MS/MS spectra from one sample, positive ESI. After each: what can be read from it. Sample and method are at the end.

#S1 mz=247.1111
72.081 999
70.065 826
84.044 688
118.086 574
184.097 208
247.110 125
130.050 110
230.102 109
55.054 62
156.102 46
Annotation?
C10H19N2O3S+; most likely C10H18N2O3S as [M+H]+. No structure assigned. Class: Carboxylic acids and derivatives. Confidence 0.72. Observed at 76 s.
Peaks:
  55.054 = C4H7+ (C6H12N2O3S lost)
  70.065 = C4H8N+ (C6H11NO3S lost)
  72.081 = C4H10N+ (C6H9NO3S lost)
  84.044 = C4H6NO+ (C6H13NO2S lost)
  118.086 = C5H12NO2+ (C5H7NOS lost)
  130.050 = C5H8NO3+ (C5H11NS lost)
  156.102 = C8H14NO2+ (C2H5NOS lost)
  184.097 = C9H14NO3+ (CH5NS lost)
  247.110 = C10H19N2O3S+ (precursor)
Candidates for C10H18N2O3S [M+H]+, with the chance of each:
  Prolyl-Methionine, CSCCC(NC(=O)C1CCCN1)C(=O)O 0.43
  none of these 0.57

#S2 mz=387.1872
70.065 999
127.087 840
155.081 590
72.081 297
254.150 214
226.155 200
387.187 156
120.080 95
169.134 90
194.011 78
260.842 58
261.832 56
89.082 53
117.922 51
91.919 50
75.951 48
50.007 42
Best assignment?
C16H27N4O7+; most likely C16H26N4O7 as [M+H]+. No structure assigned. Confidence 0.99. Observed at 97 s.
Peaks:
  70.065 = C4H8N+
  72.081 = C4H10N+
  120.080 = C8H10N+
  127.087 = C6H11N2O+
  155.081 = C7H11N2O2+
  169.134 = C9H17N2O+
  226.155 = C11H20N3O2+ (C5H7NO5 lost)
  254.150 = C12H20N3O3+ (C4H7NO4 lost)
  387.187 = C16H27N4O7+ (precursor)
Candidates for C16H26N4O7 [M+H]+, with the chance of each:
  CC(C)C(NC(=O)C1CCCN1C(=O)CN)C(=O)NC(CC(=O)O)C(=O)O (in silico) 0.19
  none of these 0.81

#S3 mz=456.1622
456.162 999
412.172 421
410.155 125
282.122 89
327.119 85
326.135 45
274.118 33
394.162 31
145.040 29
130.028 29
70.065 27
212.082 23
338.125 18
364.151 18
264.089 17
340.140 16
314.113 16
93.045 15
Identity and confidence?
The ion is C20H22N7O6+. Class: Pteridines and derivatives. Confidence 0.93. Observed at 173 s.
Peaks:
  70.065 = C4H8N+
  145.040 = C8H5N2O+
  212.082 = C12H10N3O+
  274.118 = C14H16N3O3+ (C6H6N4O3 lost)
  327.119 = C15H15N6O3+ (C5H7NO3 lost)
  338.125 = C17H16N5O3+ (C3H6N2O3 lost)
  394.162 = C19H20N7O3+ (CH2O3 lost)
  410.155 = C19H20N7O4+ (CH2O2 lost)
  412.172 = C19H22N7O4+ (CO2 lost)
  456.162 = C20H22N7O6+ (precursor)
Candidates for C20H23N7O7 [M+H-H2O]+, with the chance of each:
  Folinic acid, Nc1nc(=O)c2c([nH]1)NCC(CNc1ccc(C(=O)NC(CCC(=O)O)C(=O)O)cc1)N2C=O 0.30
  none of these 0.70

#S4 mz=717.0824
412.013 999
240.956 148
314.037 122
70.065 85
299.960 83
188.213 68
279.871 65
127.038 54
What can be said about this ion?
Unassigned. Observed at 179 s.

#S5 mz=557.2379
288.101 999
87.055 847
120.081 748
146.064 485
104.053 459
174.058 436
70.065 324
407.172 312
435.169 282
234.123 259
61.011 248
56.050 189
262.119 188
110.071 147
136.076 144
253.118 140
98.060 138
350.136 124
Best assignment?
The ion is C23H37N6O8S+. This ion alone may not settle the call. Confidence 0.93. Observed at 257 s.
Peaks:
  56.050 = C3H6N+
  61.011 = C2H5S+
  70.065 = C4H8N+
  87.055 = C3H7N2O+
  98.060 = C5H8NO+
  104.053 = C4H10NS+
  110.071 = C5H8N3+
  120.081 = C8H10N+
  136.076 = C8H10NO+
  146.064 = C6H12NOS+
  174.058 = C7H12NO2S+
  234.123 = C12H16N3O2+
  253.118 = C12H17N2O4+
  262.119 = C13H16N3O3+
  435.169 = C20H27N4O5S+ (C3H10N2O3 lost)

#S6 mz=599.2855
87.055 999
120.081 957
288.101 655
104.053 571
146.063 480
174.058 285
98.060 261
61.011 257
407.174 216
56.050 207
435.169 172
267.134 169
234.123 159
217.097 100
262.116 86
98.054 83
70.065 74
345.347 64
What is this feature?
C26H43N6O8S+; most likely C26H39N5O8S as [M+NH4]+. No structure assigned. Confidence 0.94. Observed at 277 s.
Peaks:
  56.050 = C3H6N+
  61.011 = C2H5S+
  70.065 = C4H8N+
  87.055 = C3H7N2O+
  98.060 = C5H8NO+
  104.053 = C4H10NS+
  120.081 = C8H10N+
  146.063 = C6H12NOS+
  174.058 = C7H12NO2S+
  217.097 = C12H13N2O2+
  234.123 = C12H16N3O2+
  435.169 = C20H27N4O5S+ (C6H16N2O3 lost)

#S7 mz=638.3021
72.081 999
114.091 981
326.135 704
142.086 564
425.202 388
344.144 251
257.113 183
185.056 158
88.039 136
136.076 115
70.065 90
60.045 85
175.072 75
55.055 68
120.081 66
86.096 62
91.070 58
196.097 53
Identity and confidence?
C29H44N5O11+; most likely C29H43N5O11 as [M+H]+. No structure assigned. Confidence 0.95. Observed at 277 s.
Peaks:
  55.055 = C4H7+
  60.045 = C2H6NO+
  70.065 = C4H8N+
  72.081 = C4H10N+
  86.096 = C5H12N+
  88.039 = C3H6NO2+
  114.091 = C6H12NO+
  120.081 = C8H10N+
  136.076 = C8H10NO+
  142.086 = C7H12NO2+
  175.072 = C6H11N2O4+
  185.056 = C7H9N2O4+
  196.097 = C10H14NO3+
  257.113 = C11H17N2O5+
  326.135 = C14H20N3O6+
Candidates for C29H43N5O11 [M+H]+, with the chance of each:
  COC(=O)C(Cc1ccc(O)cc1)NC(=O)C(NC(=O)C(CO)NC(=O)C(CC(=O)O)NC(=O)C(NC(C)=O)C(C)C)C(C)C (in silico) 0.22
  none of these 0.78

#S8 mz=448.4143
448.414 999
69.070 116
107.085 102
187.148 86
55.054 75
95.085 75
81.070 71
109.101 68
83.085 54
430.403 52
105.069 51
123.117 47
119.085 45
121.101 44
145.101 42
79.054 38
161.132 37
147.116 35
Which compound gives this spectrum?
Ion formula probably C29H54NO2+. Confidence 0.58. Observed at 341 s.
Peaks:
  55.054 = C4H7+
  69.070 = C5H9+
  79.054 = C6H7+
  81.070 = C6H9+
  83.085 = C6H11+
  95.085 = C7H11+
  105.069 = C8H9+
  107.085 = C8H11+
  109.101 = C8H13+
  119.085 = C9H11+
  121.101 = C9H13+
  123.117 = C9H15+
  145.101 = C11H13+
  147.116 = C11H15+
  161.132 = C12H17+
  187.148 = C14H19+
  430.403 = C29H52NO+ (H2O lost)
  448.414 = C29H54NO2+ (precursor)

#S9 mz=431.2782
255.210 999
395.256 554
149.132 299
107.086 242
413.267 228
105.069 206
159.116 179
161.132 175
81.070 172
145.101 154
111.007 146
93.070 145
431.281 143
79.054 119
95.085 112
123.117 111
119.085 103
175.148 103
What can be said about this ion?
The ion is C26H39O5+. Confidence 0.98. Observed at 388 s.
Peaks:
  79.054 = C6H7+
  81.070 = C6H9+
  93.070 = C7H9+
  95.085 = C7H11+
  105.069 = C8H9+
  107.086 = C8H11+
  111.007 = C5H3O3+
  119.085 = C9H11+
  123.117 = C9H15+
  145.101 = C11H13+
  149.132 = C11H17+
  159.116 = C12H15+
  161.132 = C12H17+
  175.148 = C13H19+
  255.210 = C19H27+ (C7H12O5 lost)
  395.256 = C26H35O3+ (2 H2O lost)
  413.267 = C26H37O4+ (H2O lost)
  431.281 = C26H39O5+ (precursor)

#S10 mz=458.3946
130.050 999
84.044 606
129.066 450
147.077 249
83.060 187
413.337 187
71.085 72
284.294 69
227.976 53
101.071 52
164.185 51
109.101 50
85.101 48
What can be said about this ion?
C25H52N3O4+; most likely C25H48N2O4 as [M+NH4]+. No structure assigned. Confidence 0.97. Observed at 508 s.
Peaks:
  71.085 = C5H11+
  83.060 = C4H7N2+
  84.044 = C4H6NO+
  85.101 = C6H13+
  101.071 = C4H9N2O+
  109.101 = C8H13+
  129.066 = C5H9N2O2+
  130.050 = C5H8NO3+
  147.077 = C5H11N2O3+
  284.294 = C18H38NO+ (C7H14N2O3 lost)
  413.337 = C23H45N2O4+ (C2H7N lost)
Candidates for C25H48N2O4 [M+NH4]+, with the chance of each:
  5-amino-2-(icosanoylamino)-5-oxopentanoic acid, CCCCCCCCCCCCCCCCCCCC(=O)NC(CCC(N)=O)C(=O)O (in silico) 0.20
  none of these 0.80

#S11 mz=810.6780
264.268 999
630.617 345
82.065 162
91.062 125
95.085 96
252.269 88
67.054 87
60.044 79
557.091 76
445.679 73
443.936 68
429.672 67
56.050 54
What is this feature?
Lipid: HexCer 18:1;O2/24:1 (C48H91NO8, [M+H]+). Double-bond positions are not determined. Observed at 592 s.
Peaks:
  56.050 = C3H6N+
  60.044 = C2H6NO+
  67.054 = C5H7+
  82.065 = C5H8N+
  95.085 = C7H11+
  252.269 = C17H34N+
  264.268 = C18H34N+
  630.617 = C42H80NO2+ (C6H12O6 lost)

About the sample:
Species: Mus musculus
Mass spectrometer: Q Exactive
Material: liver
Extract: 70% methanol
Genotype: Baat knockout
Title: BAAT knockout mouse metabolome
Accession: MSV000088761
